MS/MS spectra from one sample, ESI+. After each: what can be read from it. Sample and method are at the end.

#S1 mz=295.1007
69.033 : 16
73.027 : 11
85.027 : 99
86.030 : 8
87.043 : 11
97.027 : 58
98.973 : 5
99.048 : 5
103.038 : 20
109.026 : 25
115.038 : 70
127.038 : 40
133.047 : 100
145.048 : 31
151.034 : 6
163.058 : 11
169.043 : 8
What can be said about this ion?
The ion is C11H19O9+. Elutes at 343 s.
Peaks:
- 69.033: C4H5O+
- 73.027: C3H5O2+
- 85.027: C4H5O2+
- 87.043: C4H7O2+
- 97.027: C5H5O2+
- 103.038: C4H7O3+
- 109.026: C6H5O2+
- 115.038: C5H7O3+
- 127.038: C6H7O3+
- 133.047: C5H9O4+
- 145.048: C6H9O4+
- 163.058: C6H11O5+

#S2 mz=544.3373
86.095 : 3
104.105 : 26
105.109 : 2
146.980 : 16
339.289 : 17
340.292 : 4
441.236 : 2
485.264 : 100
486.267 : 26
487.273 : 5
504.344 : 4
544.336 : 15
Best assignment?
C26H52NNaO7P+; most likely C26H52NO7P as [M+Na]+. No structure assigned. Likely class: Glycerophospholipids. Elutes at 432 s.
Peaks:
- 104.105: C5H14NO+
- 146.980: C2H5NaO4P+
- 485.264: C23H43NaO7P+ loss of C3H9N

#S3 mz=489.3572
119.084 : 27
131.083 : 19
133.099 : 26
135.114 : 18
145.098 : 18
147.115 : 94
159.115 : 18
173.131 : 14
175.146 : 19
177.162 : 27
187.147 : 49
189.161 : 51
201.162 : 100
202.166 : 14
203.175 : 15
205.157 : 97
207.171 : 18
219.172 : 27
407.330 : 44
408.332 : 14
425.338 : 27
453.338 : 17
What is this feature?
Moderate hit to euscaphic acid, CC1CCC2(C(=O)O)CCC3(C)C(=CCC4C5(C)CC(O)C(O)C(C)(C)C5CCC43C)C2C1(C)O; C30H48O5 as [M+H]+. The formula is firmer than the structure. Elutes at 377 s.
Peaks:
- 119.084: C9H11+
- 131.083: C10H11+
- 133.099: C10H13+
- 135.114: C10H15+
- 145.098: C11H13+
- 147.115: C11H15+
- 159.115: C12H15+
- 173.131: C13H17+
- 175.146: C13H19+
- 177.162: C13H21+
- 187.147: C14H19+
- 189.161: C14H21+
- 201.162: C15H21+
- 205.157: C14H21O+
- 207.171: C14H23O+
- 219.172: C15H23O+
- 407.330: C29H43O+ loss of CH6O4
- 425.338: C29H45O2+ loss of CH2O2 + H2O

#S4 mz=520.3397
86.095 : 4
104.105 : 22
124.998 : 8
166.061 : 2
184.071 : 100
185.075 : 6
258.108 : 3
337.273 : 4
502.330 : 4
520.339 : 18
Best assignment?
lysophosphatidylcholine; LPC 18:2; C26H50NO7P; [M+H]+. Elutes at 410 s.
Peaks:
- 86.095: C5H12N+
- 104.105: C5H14NO+
- 124.998: C2H6O4P+
- 184.071: C5H15NO4P+
- 520.339: C26H51NO7P+ precursor

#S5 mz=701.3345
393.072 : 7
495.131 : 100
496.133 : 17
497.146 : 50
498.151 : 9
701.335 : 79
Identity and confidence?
Unknown. Elutes at 323 s.

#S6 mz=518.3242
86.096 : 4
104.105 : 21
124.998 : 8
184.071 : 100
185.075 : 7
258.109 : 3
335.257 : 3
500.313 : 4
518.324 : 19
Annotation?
lysophosphatidylcholine; LPC 18:3; C26H48NO7P; [M+H]+. Elutes at 390 s.
Peaks:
- 104.105: C5H14NO+
- 124.998: C2H6O4P+
- 518.324: C26H49NO7P+ precursor

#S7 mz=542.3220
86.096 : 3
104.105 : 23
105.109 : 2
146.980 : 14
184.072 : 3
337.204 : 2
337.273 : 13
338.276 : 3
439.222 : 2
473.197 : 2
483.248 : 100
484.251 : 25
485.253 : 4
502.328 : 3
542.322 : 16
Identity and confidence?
C26H50NNaO7P+; most likely C26H50NO7P as [M+Na]+. No structure assigned. Likely class: Glycerophospholipids. Elutes at 409 s.
Peaks:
- 104.105: C5H14NO+
- 146.980: C2H5NaO4P+
- 483.248: C23H41NaO7P+ loss of C3H9N

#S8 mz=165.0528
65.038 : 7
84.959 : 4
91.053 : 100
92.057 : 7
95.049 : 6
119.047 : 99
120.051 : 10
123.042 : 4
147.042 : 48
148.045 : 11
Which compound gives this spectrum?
The ion is C9H9O3+. Likely class: Cinnamic acids and derivatives. Elutes at 124 s.
Peaks:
- 65.038: C5H5+
- 91.053: C7H7+ loss of C2H2O3
- 95.049: C6H7O+ loss of C3H2O2
- 119.047: C8H7O+ loss of CH2O2
- 123.042: C7H7O2+ loss of C2H2O
- 147.042: C9H7O2+ loss of H2O

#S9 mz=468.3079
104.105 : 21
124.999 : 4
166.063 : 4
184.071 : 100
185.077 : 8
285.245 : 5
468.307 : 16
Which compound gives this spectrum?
lysophosphatidylcholine; LPC 14:0; C22H46NO7P; [M+H]+. The spectrum gives chain length, not branching or attachment site. Elutes at 386 s.
Peaks:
- 104.105: C5H14NO+
- 124.999: C2H6O4P+
- 468.307: C22H47NO7P+ precursor

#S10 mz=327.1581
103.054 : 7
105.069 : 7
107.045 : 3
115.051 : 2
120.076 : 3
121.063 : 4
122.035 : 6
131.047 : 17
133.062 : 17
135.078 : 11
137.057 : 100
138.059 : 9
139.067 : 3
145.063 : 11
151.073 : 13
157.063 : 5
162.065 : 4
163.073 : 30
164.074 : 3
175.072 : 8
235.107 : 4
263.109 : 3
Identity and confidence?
The ion is C20H23O4+. Elutes at 220 s.
Peaks:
- 103.054: C8H7+
- 105.069: C8H9+
- 121.063: C8H9O+
- 131.047: C9H7O+
- 133.062: C9H9O+
- 135.078: C9H11O+
- 137.057: C8H9O2+
- 145.063: C10H9O+
- 151.073: C9H11O2+
- 157.063: C11H9O+
- 163.073: C10H11O2+
- 175.072: C11H11O2+
- 235.107: C17H15O+ loss of C3H8O3
Candidates, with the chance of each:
- 30% Secoisolariciresinol, COc1cc(CC(CO)C(CO)Cc2ccc(O)c(OC)c2)ccc1O as [M+H-2H2O]+
- 3% COc1ccc2c(c1)CC(C1COc3ccc(OC)cc3C1)CO2 as [M+H]+
- 67% other

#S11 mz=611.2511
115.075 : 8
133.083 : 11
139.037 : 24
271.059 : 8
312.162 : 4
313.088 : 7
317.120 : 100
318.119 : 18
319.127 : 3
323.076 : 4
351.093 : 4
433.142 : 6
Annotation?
Unassigned. Elutes at 84 s.

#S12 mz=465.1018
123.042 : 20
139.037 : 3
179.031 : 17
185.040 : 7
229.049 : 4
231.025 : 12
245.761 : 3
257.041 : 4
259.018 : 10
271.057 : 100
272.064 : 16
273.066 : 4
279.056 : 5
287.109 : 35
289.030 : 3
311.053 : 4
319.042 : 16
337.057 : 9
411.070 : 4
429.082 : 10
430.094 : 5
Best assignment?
The ion is C21H21O12+. Elutes at 109 s.
Peaks:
- 123.042: C7H7O2+
- 179.031: C9H7O4+
- 231.025: C12H7O5+
- 259.018: C13H7O6+
- 271.057: C15H11O5+
- 319.042: C15H11O8+

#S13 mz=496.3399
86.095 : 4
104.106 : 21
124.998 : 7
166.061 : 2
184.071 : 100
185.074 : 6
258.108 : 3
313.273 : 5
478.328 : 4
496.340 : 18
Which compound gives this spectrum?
[M+H]+ of LPC 16:0, C24H50NO7P (rule-based lipid annotation). Elutes at 421 s.
Peaks:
- 104.106: C5H14NO+
- 124.998: C2H6O4P+
- 496.340: C24H51NO7P+ precursor

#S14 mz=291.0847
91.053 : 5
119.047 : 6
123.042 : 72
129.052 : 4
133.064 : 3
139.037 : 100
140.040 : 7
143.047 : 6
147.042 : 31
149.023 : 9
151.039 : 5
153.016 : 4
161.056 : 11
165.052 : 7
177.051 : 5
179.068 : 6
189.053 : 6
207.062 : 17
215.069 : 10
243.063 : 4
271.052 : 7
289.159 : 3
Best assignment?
[M+H]+ of epicatechin (C15H14O6); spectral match. Oc1cc(O)c2c(c1)OC(c1ccc(O)c(O)c1)C(O)C2 The isomer 3`,4,4`,5,7-Pentahydroxyflavan (Oc1cc(O)c2c(c1)OC(c1ccc(O)c(O)c1)CC2O) fits about as well. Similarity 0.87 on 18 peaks. Elutes at 187 s.
Peaks:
- 119.047: C8H7O+
- 123.042: C7H7O2+
- 133.064: C9H9O+
- 139.037: C7H7O3+
- 143.047: C10H7O+
- 147.042: C9H7O2+
- 151.039: C8H7O3+
- 161.056: C10H9O2+
- 165.052: C9H9O3+
- 177.051: C10H9O3+
- 179.068: C10H11O3+
- 189.053: C11H9O3+
- 207.062: C11H11O4+ loss of C4H4O2

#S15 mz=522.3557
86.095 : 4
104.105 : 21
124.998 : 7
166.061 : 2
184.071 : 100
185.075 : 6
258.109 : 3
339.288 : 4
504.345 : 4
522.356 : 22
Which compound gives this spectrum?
LPC 18:1, C26H52NO7P, [M+H]+; lysophosphatidylcholine by its class-specific fragments. Elutes at 431 s.
Peaks:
- 104.105: C5H14NO+
- 124.998: C2H6O4P+
- 184.071: C5H15NO4P+
- 522.356: C26H53NO7P+ precursor

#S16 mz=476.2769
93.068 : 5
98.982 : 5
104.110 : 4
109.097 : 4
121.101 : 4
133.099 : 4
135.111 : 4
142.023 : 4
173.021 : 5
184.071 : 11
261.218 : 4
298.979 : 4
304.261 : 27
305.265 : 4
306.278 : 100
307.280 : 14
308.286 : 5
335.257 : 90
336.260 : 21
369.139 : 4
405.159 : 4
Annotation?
The ion is C23H43NO7P+. Likely class: Glycerophospholipids. Elutes at 388 s.
Peaks:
- 93.068: C7H9+
- 98.982: H4O4P+
- 133.099: C10H13+
- 304.261: C20H34NO+
- 306.278: C20H36NO+
- 335.257: C21H35O3+

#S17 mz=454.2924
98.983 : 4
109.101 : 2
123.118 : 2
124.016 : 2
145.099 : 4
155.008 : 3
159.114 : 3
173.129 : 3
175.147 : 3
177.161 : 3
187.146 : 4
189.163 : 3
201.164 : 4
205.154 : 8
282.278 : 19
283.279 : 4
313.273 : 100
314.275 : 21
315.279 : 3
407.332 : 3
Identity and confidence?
LPE 16:0, C21H44NO7P, [M+H]+; lysophosphatidylethanolamine by its class-specific fragments. Branching and the place of the chain on the backbone are not determined. Elutes at 418 s.
Peaks:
- 282.278: C18H36NO+
- 313.273: C19H37O3+

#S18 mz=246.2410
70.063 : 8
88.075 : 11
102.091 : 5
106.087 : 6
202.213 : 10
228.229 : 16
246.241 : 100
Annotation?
The ion is C14H32NO2+. Elutes at 303 s.
Peaks:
- 202.213: C12H28NO+ loss of C2H4O
- 228.229: C14H30NO+ loss of H2O
- 246.241: C14H32NO2+ precursor

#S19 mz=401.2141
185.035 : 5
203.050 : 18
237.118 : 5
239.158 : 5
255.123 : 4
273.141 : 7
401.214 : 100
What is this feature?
Not annotated. Elutes at 312 s.

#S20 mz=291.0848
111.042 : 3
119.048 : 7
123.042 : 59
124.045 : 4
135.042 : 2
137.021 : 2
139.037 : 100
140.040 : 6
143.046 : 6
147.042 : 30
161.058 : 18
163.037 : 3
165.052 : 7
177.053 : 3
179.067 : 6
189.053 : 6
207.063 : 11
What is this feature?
epicatechin, C15H14O6, [M+H]+, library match (level 2). SMILES Oc1cc(O)c2c(c1)OC(c1ccc(O)c(O)c1)C(O)C2 The isomer 3`,4,4`,5,7-Pentahydroxyflavan (Oc1cc(O)c2c(c1)OC(c1ccc(O)c(O)c1)CC2O) fits about as well. Elutes at 109 s.
Peaks:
- 111.042: C6H7O2+
- 119.048: C8H7O+
- 123.042: C7H7O2+
- 135.042: C8H7O2+
- 137.021: C7H5O3+
- 139.037: C7H7O3+
- 143.046: C10H7O+
- 147.042: C9H7O2+
- 161.058: C10H9O2+
- 163.037: C9H7O3+
- 165.052: C9H9O3+
- 177.053: C10H9O3+
- 179.067: C10H11O3+
- 189.053: C11H9O3+
- 207.063: C11H11O4+ loss of C4H4O2

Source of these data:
Source given for the study: food metagenome
Acquired on: maXis
Method: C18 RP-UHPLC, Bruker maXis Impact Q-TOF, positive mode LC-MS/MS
Extract: ethanol
Material: food and beverage
Data set: Global Foodomics dataset 3500
